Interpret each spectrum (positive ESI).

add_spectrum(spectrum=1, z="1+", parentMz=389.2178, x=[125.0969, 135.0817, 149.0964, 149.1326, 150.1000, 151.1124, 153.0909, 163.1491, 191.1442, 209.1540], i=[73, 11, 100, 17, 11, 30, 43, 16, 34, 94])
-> Ion C19H33O8+, likely [M+H]+ of C19H32O8; structure open. (p = 0.98). RT = 196 s.
Peaks:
  125.0969: C8H13O+
  135.0817: C9H11O+
  149.0964: C10H13O+
  149.1326: C11H17+
  151.1124: C10H15O+
  153.0909: C9H13O2+
  163.1491: C12H19+
  191.1442: C13H19O+
  209.1540: C13H21O2+

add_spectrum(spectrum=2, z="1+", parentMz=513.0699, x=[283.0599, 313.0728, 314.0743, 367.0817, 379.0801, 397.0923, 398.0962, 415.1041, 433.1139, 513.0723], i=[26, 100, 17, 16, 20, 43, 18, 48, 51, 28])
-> Ion C21H21O13S+, likely [M+H]+ of C21H20O13S; structure open. (p = 0.96). RT = 216 s.
Peaks:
  313.0728: C17H13O6+
  367.0817: C20H15O7+
  415.1041: C21H19O9+ (H2O4S lost)
  433.1139: C21H21O10+ (SO3 lost)
  513.0723: C21H21O13S+ (precursor)

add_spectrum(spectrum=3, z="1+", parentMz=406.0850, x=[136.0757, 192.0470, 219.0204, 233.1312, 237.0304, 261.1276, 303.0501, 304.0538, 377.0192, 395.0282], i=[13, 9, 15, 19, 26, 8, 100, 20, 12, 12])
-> Formula C19H14F3N3O2S ([M+H]+), rings plus double bonds: 13. No structure assigned. RT = 222 s.
Peaks:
  136.0757: C8H10NO+
  192.0470: C10H7FNO2+
  303.0501: C16H8F3NO2+•

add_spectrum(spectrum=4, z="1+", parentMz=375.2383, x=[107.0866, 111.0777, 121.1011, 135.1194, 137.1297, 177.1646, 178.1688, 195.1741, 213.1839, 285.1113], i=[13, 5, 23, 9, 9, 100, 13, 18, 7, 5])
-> Neutral formula C19H34O7 ([M+H]+); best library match Linarionoside B, SMILES CC1=C(CCC(C)OC2OC(CO)C(O)C(O)C2O)C(C)(C)CC(O)C1. No standard was run, so an isomer is possible. RT = 235 s.
Peaks:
  107.0866: C8H11+
  121.1011: C9H13+
  177.1646: C13H21+

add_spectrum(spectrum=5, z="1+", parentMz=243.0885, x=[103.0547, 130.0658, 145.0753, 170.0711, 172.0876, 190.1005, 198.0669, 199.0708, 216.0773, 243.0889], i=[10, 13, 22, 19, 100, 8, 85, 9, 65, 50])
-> Neutral formula C12H10N4O2 ([M+H]+); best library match lumichrome, SMILES Cc1cc2nc3nc(O)nc(O)c3nc2cc1C. RT = 240 s.
Peaks:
  103.0547: C8H7+
  130.0658: C9H8N+
  170.0711: C10H8N3+ (C2H3NO2 lost)
  172.0876: C10H10N3+ (C2HNO2 lost)
  198.0669: C11H8N3O+ (CH3NO lost)
  216.0773: C11H10N3O2+ (HCN lost)
  243.0889: C12H11N4O2+ (precursor)

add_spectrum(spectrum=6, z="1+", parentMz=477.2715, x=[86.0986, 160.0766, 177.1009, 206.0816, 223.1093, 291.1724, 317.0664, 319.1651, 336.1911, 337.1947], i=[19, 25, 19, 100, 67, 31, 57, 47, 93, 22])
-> Ion C24H37N4O6+, likely [M+H]+ of C24H36N4O6; structure open. (p = 0.98). RT = 245 s.
Peaks:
  160.0766: C10H10NO+
  206.0816: C11H12NO3+
  223.1093: C11H15N2O3+
  291.1724: C16H23N2O3+

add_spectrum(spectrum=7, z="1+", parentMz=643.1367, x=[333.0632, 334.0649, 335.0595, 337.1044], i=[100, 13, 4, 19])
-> The ion is C24H28N8NaO8S2+. (p = 0.98). RT = 263 s

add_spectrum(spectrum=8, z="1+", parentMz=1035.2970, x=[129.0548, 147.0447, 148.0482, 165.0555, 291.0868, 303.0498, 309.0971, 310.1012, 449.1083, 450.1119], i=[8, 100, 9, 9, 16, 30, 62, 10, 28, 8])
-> The ion is C47H55O26+. (p = 0.98). RT = 266 s.
Peaks:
  129.0548: C6H9O3+
  147.0447: C9H7O2+
  165.0555: C9H9O3+
  291.0868: C15H15O6+
  309.0971: C15H17O7+
  449.1083: C21H21O11+

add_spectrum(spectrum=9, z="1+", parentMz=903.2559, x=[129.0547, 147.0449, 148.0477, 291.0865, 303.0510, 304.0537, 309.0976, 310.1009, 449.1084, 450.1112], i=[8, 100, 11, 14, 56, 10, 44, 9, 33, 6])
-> The ion is C42H47O22+. (p = 0.99). RT = 268 s.
Peaks:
  129.0547: C6H9O3+
  147.0449: C9H7O2+
  291.0865: C15H15O6+
  303.0510: C15H11O7+
  309.0976: C15H17O7+
  449.1084: C21H21O11+

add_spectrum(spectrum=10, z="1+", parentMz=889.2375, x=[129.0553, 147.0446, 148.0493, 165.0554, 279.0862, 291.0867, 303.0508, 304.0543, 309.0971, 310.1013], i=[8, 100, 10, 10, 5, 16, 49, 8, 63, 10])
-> [M+H]+, C41H44O22, CC1OC(OCC2OC(Oc3c(-c4ccc(O)c(O)c4)oc4cc(O)cc(O)c4c3=O)C(OC(=O)C=Cc3ccc(O)cc3)C(OC3OCC(O)C(O)C3O)C2O)C(O)C(O)C1O, camelliquercetiside C [level 2] No standard was run, so an isomer is possible. RT = 268 s.
Peaks:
  129.0553: C6H9O3+
  147.0446: C9H7O2+
  165.0554: C9H9O3+
  291.0867: C15H15O6+
  303.0508: C15H11O7+
  309.0971: C15H17O7+

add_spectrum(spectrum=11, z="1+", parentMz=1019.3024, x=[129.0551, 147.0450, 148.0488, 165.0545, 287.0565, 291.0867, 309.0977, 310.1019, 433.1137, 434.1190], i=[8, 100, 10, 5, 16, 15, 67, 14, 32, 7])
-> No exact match. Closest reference: camellikaempferoside A, CC1OC(OCC2OC(Oc3c(-c4ccc(O)cc4)oc4cc(O)cc(O)c4c3=O)C(OC(=O)C=Cc3ccc(O)cc3)C(OC3OCC(O)C(O)C3O)C2O)C(O)C(O)C1O ([M+H]+ 873.2448), shifted by +146.0579 (+C6H10O4). Formula C47H54O25, [M+H]+. The scaffold is a hypothesis. RT = 270 s.
Peaks:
  129.0551: C6H9O3+
  147.0450: C9H7O2+
  165.0545: C9H9O3+
  287.0565: C15H11O6+
  291.0867: C15H15O6+
  309.0977: C15H17O7+
  433.1137: C21H21O10+

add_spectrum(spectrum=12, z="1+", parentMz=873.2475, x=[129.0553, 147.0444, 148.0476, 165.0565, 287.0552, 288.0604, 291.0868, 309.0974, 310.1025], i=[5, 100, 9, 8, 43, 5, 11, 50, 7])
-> Putatively camellikaempferoside A (C41H44O21, [M+H]+): CC1OC(OCC2OC(Oc3c(-c4ccc(O)cc4)oc4cc(O)cc(O)c4c3=O)C(OC(=O)C=Cc3ccc(O)cc3)C(OC3OCC(O)C(O)C3O)C2O)C(O)C(O)C1O Regioisomers cannot be ruled out by MS2. RT = 276 s.
Peaks:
  129.0553: C6H9O3+
  147.0444: C9H7O2+
  287.0552: C15H11O6+
  291.0868: C15H15O6+
  309.0974: C15H17O7+

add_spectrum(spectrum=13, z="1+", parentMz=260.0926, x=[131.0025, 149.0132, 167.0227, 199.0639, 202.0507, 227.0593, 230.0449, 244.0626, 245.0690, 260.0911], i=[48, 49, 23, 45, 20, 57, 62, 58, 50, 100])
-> C14H13NO4, [M+H]+: Skimmianine or an isomer (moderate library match). c1(OC)c(OC)ccc2c(OC)c3ccoc3nc12. RT = 297 s.
Peaks:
  199.0639: C12H9NO2+•
  202.0507: C11H8NO3+ (C3H6O lost)
  227.0593: C13H9NO3+•
  230.0449: C12H8NO4+ (C2H6 lost)
  244.0626: C13H10NO4+ (CH4 lost)
  245.0690: C13H11NO4+•
  260.0911: C14H14NO4+ (precursor)

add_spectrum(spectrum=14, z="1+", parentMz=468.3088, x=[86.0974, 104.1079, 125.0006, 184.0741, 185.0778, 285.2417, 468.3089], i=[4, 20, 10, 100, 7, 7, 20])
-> Lipid: LPC 14:0 (C22H46NO7P, [M+H]+). RT = 385 s.
Peaks:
  86.0974: C5H12N+
  104.1079: C5H14NO+
  125.0006: C2H6O4P+
  184.0741: C5H15NO4P+
  468.3089: C22H47NO7P+ (precursor)

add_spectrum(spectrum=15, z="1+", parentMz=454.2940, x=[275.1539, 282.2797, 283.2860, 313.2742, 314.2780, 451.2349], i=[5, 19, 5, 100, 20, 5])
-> lysophosphatidylethanolamine; LPE 16:0; C21H44NO7P; [M+H]+. RT = 419 s.
Peaks:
  282.2797: C18H36NO+
  313.2742: C19H37O3+

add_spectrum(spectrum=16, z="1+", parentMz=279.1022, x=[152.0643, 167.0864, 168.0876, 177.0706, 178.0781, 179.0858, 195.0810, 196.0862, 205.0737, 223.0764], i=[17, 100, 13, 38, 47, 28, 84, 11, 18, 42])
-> The ion is C18H15O3+. (p = 1.00). RT = 420 s.
Peaks:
  167.0864: C13H11+
  177.0706: C14H9+
  178.0781: C14H10+•
  179.0858: C14H11+
  195.0810: C14H11O+ (C4H4O2 lost)
  223.0764: C15H11O2+ (C3H4O lost)

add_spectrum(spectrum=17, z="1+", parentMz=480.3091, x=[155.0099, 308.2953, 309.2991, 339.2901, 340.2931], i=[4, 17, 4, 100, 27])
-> Level 3: LPE 18:1 | C23H46NO7P | [M+H]+. RT = 428 s.
Peaks:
  308.2953: C20H38NO+
  339.2901: C21H39O3+

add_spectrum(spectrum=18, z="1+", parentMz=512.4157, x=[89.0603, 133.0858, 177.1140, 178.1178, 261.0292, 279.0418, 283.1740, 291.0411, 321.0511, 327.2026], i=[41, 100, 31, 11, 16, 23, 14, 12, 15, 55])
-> Ion C26H58NO8+, likely [M+NH4]+ of C26H54O8; structure open. (p = 0.92). RT = 467 s.
Ranked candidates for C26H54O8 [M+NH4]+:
  Dodecylheptaglycol, CCCCCCCCCCCCOCCOCCOCCOCCOCCOCCOCCO (0.30)
  CCCCCCCCCCC(C)OCCOCCOCCOCCOCCOCCOCCO (in silico) (0.05)
  something else (0.65)
Peaks:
  89.0603: C4H9O2+
  133.0858: C6H13O3+
  327.2026: C14H31O8+

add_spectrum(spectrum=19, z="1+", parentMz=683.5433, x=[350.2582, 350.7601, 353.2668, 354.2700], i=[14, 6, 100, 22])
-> The ion is C38H76NaO8+. (p = 0.99). RT = 509 s.
Peaks:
  353.2668: C19H38NaO4+

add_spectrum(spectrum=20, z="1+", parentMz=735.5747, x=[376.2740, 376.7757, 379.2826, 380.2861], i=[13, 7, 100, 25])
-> The ion is C42H80NaO8+. (p = 0.95). RT = 517 s.
Peaks:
  379.2826: C21H40NaO4+

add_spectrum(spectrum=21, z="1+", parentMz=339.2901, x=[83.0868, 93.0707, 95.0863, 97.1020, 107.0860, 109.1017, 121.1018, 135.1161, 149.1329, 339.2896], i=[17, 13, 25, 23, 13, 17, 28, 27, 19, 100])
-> The ion is C21H39O3+. (p = 1.00). RT = 517 s.
Peaks:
  83.0868: C6H11+
  93.0707: C7H9+
  95.0863: C7H11+
  97.1020: C7H13+
  107.0860: C8H11+
  109.1017: C8H13+
  121.1018: C9H13+
  149.1329: C11H17+
  339.2896: C21H39O3+ (precursor)

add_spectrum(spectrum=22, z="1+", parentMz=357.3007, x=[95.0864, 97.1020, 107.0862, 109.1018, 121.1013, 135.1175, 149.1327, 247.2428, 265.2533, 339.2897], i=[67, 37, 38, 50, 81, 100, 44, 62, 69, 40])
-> MG 18:1, C21H40O4, [M+H]+ (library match). RT = 518 s.
Peaks:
  95.0864: C7H11+
  97.1020: C7H13+
  107.0862: C8H11+
  109.1018: C8H13+
  121.1013: C9H13+
  135.1175: C10H15+
  149.1327: C11H17+
  247.2428: C18H31+
  265.2533: C18H33O+ (C3H8O3 lost)
  339.2897: C21H39O3+ (H2O lost)

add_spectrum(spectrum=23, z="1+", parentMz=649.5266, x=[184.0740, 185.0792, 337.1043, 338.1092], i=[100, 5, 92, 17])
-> SM 30:0;O2, C35H73N2O6P, [M+H]+; sphingomyelin by its class-specific fragments. RT = 554 s.
Peaks:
  184.0740: C5H15NO4P+

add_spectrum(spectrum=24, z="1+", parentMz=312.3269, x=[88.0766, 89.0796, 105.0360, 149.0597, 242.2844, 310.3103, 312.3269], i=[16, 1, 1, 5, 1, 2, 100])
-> Ion C20H42NO+, likely [M+H]+ of C20H41NO; structure open. (p = 0.91). RT = 565 s.
Ranked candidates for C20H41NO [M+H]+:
  N-hexadecylbutanamide, CCCCCCCCCCCCCCCCNC(=O)CCC (0.06)
  4-hexadecylmorpholine, CCCCCCCCCCCCCCCCN1CCOCC1 (0.04)
  N-hexadecyl-2-methylpropanamide, CCCCCCCCCCCCCCCCNC(=O)C(C)C (0.04)
  something else (0.86)
Peaks:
  88.0766: C4H10NO+
  242.2844: C16H36N+ (C4H6O lost)
  312.3269: C20H42NO+ (precursor)

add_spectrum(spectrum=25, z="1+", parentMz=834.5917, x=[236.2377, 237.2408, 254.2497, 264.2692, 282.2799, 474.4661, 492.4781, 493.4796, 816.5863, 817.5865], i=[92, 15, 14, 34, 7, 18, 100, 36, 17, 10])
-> Ion C44H84NO13+, likely [M+H]+ of C44H83NO13; structure open. (p = 0.95). RT = 572 s.
Peaks:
  236.2377: C16H30N+
  254.2497: C16H32NO+
  264.2692: C18H34N+
  282.2799: C18H36NO+
  492.4781: C32H62NO2+
  816.5863: C44H82NO12+ (H2O lost)

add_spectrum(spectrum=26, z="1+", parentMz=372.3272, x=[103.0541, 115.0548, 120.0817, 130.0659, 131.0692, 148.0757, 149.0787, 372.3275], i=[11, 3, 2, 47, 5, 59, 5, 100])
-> Ion C25H42NO+, likely [M+H]+ of C25H41NO; structure open. (p = 0.82). RT = 575 s.
Ranked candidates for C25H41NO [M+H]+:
  N-hexadecyl-3-phenylprop-2-enamide, CCCCCCCCCCCCCCCCNC(=O)C=Cc1ccccc1 (0.21)
  CCCCCCCCCCCCCCCC[N+]([O-])=CC=Cc1ccccc1 (in silico) (0.15)
  something else (0.64)
Peaks:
  103.0541: C8H7+
  115.0548: C9H7+
  120.0817: C8H10N+
  130.0659: C9H8N+
  148.0757: C9H10NO+
  372.3275: C25H42NO+ (precursor)

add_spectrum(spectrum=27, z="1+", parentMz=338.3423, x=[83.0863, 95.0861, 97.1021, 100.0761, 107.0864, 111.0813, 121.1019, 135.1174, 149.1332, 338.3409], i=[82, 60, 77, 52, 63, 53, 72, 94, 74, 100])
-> FA 22:1 amide, C22H43NO, [M+H]+ (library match). The chain is known only by its carbons and double bonds. RT = 585 s.
Peaks:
  83.0863: C6H11+
  95.0861: C7H11+
  97.1021: C7H13+
  100.0761: C5H10NO+
  107.0864: C8H11+
  111.0813: C7H11O+
  121.1019: C9H13+
  135.1174: C10H15+
  149.1332: C11H17+
  338.3409: C22H44NO+ (precursor)

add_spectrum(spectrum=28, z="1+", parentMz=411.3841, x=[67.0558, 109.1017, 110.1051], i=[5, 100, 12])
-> The ion is C26H51O3+. (p = 0.91). RT = 587 s.
Peaks:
  109.1017: C8H13+

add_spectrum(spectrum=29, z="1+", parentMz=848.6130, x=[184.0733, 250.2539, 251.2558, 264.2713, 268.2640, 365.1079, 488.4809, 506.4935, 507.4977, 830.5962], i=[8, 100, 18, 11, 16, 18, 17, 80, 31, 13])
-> Ion C45H86NO13+, likely [M+H]+ of C45H85NO13; structure open. (p = 0.99). RT = 590 s.
Peaks:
  250.2539: C17H32N+
  268.2640: C17H34NO+
  365.1079: C14H21O11+
  506.4935: C33H64NO2+

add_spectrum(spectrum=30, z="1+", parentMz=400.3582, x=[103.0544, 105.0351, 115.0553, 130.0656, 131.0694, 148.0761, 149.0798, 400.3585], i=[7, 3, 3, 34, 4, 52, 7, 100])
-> Best formula C27H45NO as [M+H]+; not identified further. RT = 609 s.
Peaks:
  103.0544: C8H7+
  115.0553: C9H7+
  130.0656: C9H8N+
  148.0761: C9H10NO+
  400.3585: C27H46NO+ (precursor)

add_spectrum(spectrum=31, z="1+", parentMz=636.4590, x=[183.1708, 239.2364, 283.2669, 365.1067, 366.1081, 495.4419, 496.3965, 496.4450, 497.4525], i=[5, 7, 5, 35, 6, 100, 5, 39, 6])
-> Fragments are those of a phosphatidylethanolamine. Mass fits PE 28:0, C33H66NO8P, as [M+H]+. RT = 610 s.
Peaks:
  495.4419: C31H59O4+

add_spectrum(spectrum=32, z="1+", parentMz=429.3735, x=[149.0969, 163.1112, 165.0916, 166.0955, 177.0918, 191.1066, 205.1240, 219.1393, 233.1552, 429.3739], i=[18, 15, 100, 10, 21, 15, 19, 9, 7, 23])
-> The ion is C29H49O2+. Likely class: Prenol lipids. (p = 0.98). RT = 644 s.
Ranked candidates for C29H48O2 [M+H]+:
  Cc1c(C)c2c(c(C)c1O)CCC(C)(C=CCC(C)CCCC(C)CCCC(C)C)O2 (0.26)
  something else (0.74)
Peaks:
  149.0969: C10H13O+
  165.0916: C10H13O2+
  177.0918: C11H13O2+
  191.1066: C12H15O2+
  205.1240: C13H17O2+
  219.1393: C14H19O2+
  233.1552: C15H21O2+
  429.3739: C29H49O2+ (precursor)

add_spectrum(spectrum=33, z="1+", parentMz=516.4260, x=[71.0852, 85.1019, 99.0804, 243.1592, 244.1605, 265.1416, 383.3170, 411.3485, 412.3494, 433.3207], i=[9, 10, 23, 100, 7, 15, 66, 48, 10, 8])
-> Ion C29H58NO6+, likely [M+NH4]+ of C29H54O6; structure open. (p = 0.98). RT = 653 s.
Peaks:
  71.0852: C5H11+
  85.1019: C6H13+
  99.0804: C6H11O+
  243.1592: C13H23O4+
  383.3170: C23H43O4+
  411.3485: C25H47O4+

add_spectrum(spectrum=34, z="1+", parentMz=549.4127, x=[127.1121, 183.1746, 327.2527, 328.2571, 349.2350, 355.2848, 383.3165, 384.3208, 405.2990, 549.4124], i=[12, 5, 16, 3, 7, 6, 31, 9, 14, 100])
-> Ion C31H58NaO6+, likely [M+Na]+ of C31H58O6; structure open. (p = 1.00). RT = 672 s.
Peaks:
  127.1121: C8H15O+
  183.1746: C12H23O+
  327.2527: C17H36NaO4+
  349.2350: C19H34NaO4+
  405.2990: C23H42NaO4+
  549.4124: C31H58NaO6+ (precursor)

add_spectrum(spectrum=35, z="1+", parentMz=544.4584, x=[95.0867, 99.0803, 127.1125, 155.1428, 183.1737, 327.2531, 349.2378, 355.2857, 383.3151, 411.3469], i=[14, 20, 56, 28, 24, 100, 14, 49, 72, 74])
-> Ion C31H62NO6+, likely [M+NH4]+ of C31H58O6; structure open. (p = 0.99). RT = 673 s.
Peaks:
  95.0867: C7H11+
  99.0803: C6H11O+
  127.1125: C8H15O+
  155.1428: C10H19O+
  327.2531: C19H35O4+
  355.2857: C21H39O4+
  411.3469: C25H47O4+

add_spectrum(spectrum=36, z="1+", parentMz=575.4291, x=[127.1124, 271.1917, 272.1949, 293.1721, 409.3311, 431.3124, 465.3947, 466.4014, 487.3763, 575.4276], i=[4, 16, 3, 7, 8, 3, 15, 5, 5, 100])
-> Ion C33H60NaO6+, likely [M+Na]+ of C33H60O6; structure open. (p = 0.98). RT = 680 s.
Peaks:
  127.1124: C8H15O+
  271.1917: C15H27O4+
  409.3311: C23H46NaO4+
  487.3763: C29H52NaO4+ (C4H8O2 lost)
  575.4276: C33H60NaO6+ (precursor)

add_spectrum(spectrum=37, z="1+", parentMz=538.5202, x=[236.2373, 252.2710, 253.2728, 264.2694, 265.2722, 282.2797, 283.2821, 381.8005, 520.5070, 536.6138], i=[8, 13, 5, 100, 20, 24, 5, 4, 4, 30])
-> ceramide; Cer 18:1;O2/16:0; C34H67NO3; [M+H]+. RT = 683 s.
Peaks:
  236.2373: C16H30N+
  264.2694: C18H34N+
  282.2797: C18H36NO+

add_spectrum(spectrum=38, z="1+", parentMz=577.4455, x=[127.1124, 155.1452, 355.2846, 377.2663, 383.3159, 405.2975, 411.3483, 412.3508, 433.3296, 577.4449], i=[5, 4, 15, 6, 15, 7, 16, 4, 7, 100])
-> Ion C33H62NaO6+, likely [M+Na]+ of C33H62O6; structure open. (p = 1.00). RT = 701 s.
Peaks:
  127.1124: C8H15O+
  377.2663: C21H38NaO4+
  405.2975: C23H42NaO4+
  411.3483: C25H47O4+
  433.3296: C25H46NaO4+
  577.4449: C33H62NaO6+ (precursor)

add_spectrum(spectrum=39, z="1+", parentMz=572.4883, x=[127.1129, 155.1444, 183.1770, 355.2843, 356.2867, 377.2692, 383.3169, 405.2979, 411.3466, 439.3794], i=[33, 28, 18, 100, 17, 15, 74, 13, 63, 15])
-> triacylglycerol; TG 30:0; C33H62O6; [M+NH4]+. RT = 703 s.
Peaks:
  127.1129: C8H15O+
  155.1444: C10H19O+
  355.2843: C21H39O4+
  383.3169: C23H43O4+
  439.3794: C27H51O4+

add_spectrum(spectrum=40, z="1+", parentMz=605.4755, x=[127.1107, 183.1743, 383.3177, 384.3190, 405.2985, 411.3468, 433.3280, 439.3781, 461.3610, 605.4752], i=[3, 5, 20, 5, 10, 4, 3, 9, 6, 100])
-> Ion C35H66NaO6+, likely [M+Na]+ of C35H66O6; structure open. (p = 1.00). RT = 737 s.
Peaks:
  183.1743: C12H23O+
  383.3177: C23H43O4+
  405.2985: C23H42NaO4+
  439.3781: C25H52NaO4+
  461.3610: C27H50NaO4+
  605.4752: C35H66NaO6+ (precursor)

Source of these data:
Source given for the study: food metagenome
Mass spectrometer: maXis
Preparation in this study: Standard global foodomics ethanol extraction; C18 reversed-phase UHPLC; Bruker maXis Impact QTOF, positive polarity LC-MS/MS.
Sample metadata: method: C18 RP-UHPLC, positive mode, Bruker maXis Impact; extract: ethanol extraction
Title: GFOP beverage
Repository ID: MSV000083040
